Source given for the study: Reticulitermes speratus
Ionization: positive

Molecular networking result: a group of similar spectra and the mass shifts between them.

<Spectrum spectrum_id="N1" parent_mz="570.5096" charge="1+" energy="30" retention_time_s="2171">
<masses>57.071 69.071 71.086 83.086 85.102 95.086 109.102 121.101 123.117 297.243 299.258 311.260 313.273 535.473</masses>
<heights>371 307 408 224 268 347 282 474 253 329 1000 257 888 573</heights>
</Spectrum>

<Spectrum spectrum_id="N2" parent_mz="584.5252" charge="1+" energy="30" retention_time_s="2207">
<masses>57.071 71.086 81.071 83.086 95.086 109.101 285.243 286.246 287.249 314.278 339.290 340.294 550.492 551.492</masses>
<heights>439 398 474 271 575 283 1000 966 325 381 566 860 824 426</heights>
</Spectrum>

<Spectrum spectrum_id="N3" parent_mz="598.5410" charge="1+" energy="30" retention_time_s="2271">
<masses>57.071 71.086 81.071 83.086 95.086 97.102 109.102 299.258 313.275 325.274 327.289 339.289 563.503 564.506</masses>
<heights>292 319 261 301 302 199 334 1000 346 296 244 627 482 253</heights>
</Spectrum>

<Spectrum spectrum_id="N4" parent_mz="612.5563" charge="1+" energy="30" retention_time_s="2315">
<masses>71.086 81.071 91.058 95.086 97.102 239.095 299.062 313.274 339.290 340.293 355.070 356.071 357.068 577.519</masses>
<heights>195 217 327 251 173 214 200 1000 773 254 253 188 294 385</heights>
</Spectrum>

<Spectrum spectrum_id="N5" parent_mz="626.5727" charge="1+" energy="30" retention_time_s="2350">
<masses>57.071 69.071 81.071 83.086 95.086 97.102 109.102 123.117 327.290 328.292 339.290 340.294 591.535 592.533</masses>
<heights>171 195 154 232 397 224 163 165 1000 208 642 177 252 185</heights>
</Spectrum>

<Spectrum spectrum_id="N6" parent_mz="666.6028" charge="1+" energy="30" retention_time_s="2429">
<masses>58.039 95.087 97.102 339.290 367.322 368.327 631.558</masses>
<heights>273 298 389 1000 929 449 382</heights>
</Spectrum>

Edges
N5 = N3 +C2H4 (28.032)
N3 = N1 +C2H4 (28.031)
N5 = N2 +C3H6 (42.047)
N6 = N5 +C3H4 (40.030)
N5 = N4 +CH2 (14.016)

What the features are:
N3: DG 33:1, C36H68O5, [M+NH4]+; diacylglycerol by its class-specific fragments. Only the total of carbons and double bonds is known.
N5: DG 17:0_18:1, C38H72O5, [M+NH4]+; diacylglycerol by its class-specific fragments. Chain lengths come from the fragments; sn-positions and double-bond positions are open.
N1: Level 3: DG 31:1 | C34H64O5 | [M+NH4]+. Sum composition; the individual chains are not resolved.
N2: Composition C35H70NO5+; not identified further. Likely class: Glycerolipids.
N6: C41H80NO5+; most likely C41H76O5 as [M+NH4]+. No structure assigned. Likely class: Glycerolipids.
N4: Composition C37H74NO5+; not identified further. Likely class: Glycerolipids.
